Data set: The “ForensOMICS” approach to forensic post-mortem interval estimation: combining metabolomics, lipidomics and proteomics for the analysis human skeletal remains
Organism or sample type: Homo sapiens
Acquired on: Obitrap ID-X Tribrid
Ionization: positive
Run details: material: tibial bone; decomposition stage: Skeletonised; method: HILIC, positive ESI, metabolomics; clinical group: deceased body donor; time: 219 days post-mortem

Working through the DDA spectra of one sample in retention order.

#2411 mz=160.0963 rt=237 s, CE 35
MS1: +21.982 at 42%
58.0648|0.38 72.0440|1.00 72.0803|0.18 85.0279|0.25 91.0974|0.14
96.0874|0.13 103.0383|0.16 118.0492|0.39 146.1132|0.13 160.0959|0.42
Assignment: The ion is C7H14NO3+. Estimated probability 0.99.

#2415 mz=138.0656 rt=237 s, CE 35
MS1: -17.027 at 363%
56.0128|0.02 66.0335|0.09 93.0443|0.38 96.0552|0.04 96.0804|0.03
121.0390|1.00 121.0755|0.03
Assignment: The ion is C6H8N3O+. Estimated probability 1.00.

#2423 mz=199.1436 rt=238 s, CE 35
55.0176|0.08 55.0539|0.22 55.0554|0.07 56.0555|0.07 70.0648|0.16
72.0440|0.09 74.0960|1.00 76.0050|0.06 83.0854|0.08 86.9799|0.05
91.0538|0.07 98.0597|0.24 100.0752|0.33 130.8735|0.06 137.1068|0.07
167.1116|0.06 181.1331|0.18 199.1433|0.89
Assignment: The ion is C10H19N2O2+. Estimated probability 0.98.

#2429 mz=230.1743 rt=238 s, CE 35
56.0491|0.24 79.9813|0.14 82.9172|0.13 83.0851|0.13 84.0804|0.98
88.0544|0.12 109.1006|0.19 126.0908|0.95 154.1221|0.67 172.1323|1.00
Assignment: The ion is C12H24NO3+. Estimated probability 0.96.

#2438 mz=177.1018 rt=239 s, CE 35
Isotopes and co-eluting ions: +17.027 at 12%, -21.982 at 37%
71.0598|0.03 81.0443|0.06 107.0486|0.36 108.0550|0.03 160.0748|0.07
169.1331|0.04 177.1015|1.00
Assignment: Likely formula C10H12N2O ([M+H]+, ion C10H13N2O+). Estimated probability 0.75.

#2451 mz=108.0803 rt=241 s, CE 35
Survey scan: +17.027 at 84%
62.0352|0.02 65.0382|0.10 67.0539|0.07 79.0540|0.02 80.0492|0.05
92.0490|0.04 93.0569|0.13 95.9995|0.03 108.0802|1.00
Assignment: The ion is C7H10N+. Estimated probability 1.00.

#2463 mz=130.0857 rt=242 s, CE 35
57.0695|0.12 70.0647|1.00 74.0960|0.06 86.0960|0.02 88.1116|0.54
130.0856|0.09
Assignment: Likely formula C6H11NO2 ([M+H]+, ion C6H12NO2+). Estimated probability 0.94.

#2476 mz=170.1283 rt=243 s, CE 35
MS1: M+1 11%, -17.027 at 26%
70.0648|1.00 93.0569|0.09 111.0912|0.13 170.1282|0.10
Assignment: Likely formula C8H15N3O ([M+H]+, ion C8H16N3O+). Estimated probability 0.93.

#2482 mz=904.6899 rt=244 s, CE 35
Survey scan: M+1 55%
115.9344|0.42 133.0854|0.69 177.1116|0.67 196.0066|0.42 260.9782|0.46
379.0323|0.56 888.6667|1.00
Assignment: Unassigned.

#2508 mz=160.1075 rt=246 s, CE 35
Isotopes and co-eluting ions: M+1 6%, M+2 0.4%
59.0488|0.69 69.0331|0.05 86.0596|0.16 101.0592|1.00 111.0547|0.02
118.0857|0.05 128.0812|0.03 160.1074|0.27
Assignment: Likely formula C6H13N3O2 ([M+H]+, ion C6H14N3O2+). Estimated probability 1.00.
Chance of each structure for C6H13N3O2 [M+H]+: 0.49 Guanidinobutyric acid methyl ester, COC(=O)CCCNC(=N)N | 0.51 not listed

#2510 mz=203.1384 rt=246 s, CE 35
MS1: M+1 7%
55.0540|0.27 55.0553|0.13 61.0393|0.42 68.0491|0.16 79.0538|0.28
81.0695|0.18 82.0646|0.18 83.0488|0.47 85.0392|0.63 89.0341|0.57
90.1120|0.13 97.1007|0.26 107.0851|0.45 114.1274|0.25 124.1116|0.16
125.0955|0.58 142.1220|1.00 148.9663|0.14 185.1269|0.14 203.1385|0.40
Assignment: Likely formula C9H18N2O3 ([M+H]+, ion C9H19N2O3+). Estimated probability 0.89.

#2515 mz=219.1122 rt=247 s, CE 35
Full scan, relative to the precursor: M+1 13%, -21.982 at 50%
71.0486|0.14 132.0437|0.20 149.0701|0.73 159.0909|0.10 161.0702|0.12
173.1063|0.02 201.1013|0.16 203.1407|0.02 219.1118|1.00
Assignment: Likely formula C12H14N2O2 ([M+H]+, ion C12H15N2O2+). Estimated probability 0.76.

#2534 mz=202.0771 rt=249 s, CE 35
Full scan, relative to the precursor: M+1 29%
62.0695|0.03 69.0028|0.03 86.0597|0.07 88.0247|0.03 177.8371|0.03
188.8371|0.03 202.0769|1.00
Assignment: No confident match or formula.

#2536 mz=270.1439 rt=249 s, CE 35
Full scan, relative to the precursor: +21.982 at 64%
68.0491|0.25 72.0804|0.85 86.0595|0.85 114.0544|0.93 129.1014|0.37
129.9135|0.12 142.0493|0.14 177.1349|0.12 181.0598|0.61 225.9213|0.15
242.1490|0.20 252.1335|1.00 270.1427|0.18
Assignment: Likely formula C12H19N3O4 ([M+H]+, ion C12H20N3O4+). Estimated probability 0.98.

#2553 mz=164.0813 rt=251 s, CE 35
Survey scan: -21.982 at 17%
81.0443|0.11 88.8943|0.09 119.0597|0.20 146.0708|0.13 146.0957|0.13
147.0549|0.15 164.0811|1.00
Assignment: Likely formula C8H9N3O ([M+H]+, ion C8H10N3O+). Estimated probability 0.84.

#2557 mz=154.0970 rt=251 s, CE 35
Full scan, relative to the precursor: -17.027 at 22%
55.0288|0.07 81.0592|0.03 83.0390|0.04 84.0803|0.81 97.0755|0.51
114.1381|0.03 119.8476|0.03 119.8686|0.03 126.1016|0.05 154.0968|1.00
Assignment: The ion is C7H12N3O+. Estimated probability 0.99.

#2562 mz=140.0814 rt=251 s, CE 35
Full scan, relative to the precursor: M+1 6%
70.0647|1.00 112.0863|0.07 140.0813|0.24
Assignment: The ion is C6H10N3O+. Estimated probability 1.00.

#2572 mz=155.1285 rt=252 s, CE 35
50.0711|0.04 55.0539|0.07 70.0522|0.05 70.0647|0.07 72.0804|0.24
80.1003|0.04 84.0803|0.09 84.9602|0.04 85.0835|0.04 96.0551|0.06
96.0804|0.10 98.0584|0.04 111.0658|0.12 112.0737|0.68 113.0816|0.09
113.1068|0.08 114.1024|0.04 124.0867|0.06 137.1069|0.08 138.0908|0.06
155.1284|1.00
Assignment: Likely formula C7H14N4 ([M+H]+, ion C7H15N4+). Estimated probability 0.98.

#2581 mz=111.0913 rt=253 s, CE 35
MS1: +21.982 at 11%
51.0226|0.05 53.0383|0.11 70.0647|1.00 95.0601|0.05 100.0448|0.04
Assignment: The ion is C6H11N2+. Estimated probability 0.99.

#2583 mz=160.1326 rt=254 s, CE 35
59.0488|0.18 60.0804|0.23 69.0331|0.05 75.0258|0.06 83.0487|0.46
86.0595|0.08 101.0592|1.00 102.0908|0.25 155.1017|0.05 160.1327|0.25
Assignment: The ion is C8H18NO2+. Estimated probability 0.99.

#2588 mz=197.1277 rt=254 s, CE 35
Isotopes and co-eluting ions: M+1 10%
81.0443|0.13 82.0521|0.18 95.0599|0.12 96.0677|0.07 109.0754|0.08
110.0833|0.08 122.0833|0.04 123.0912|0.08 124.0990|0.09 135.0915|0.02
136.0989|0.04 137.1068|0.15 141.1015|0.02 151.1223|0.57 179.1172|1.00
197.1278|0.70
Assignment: Likely formula C10H16N2O2 ([M+H]+, ion C10H17N2O2+). Estimated probability 0.96.
Chance of each structure for C10H16N2O2 [M+H]+: 0.15 7-(1H-imidazol-2-yl)heptanoic acid, O=C(O)CCCCCCc1ncc[nH]1 | 0.08 7-(1H-imidazol-5-yl)heptanoic acid, O=C(O)CCCCCCc1cnc[nH]1 | 0.77 not listed

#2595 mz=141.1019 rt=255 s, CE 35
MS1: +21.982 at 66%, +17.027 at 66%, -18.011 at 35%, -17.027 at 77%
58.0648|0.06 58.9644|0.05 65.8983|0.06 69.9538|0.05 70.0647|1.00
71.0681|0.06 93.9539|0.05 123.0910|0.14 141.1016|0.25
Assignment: The ion is C7H13N2O+. Estimated probability 0.97.
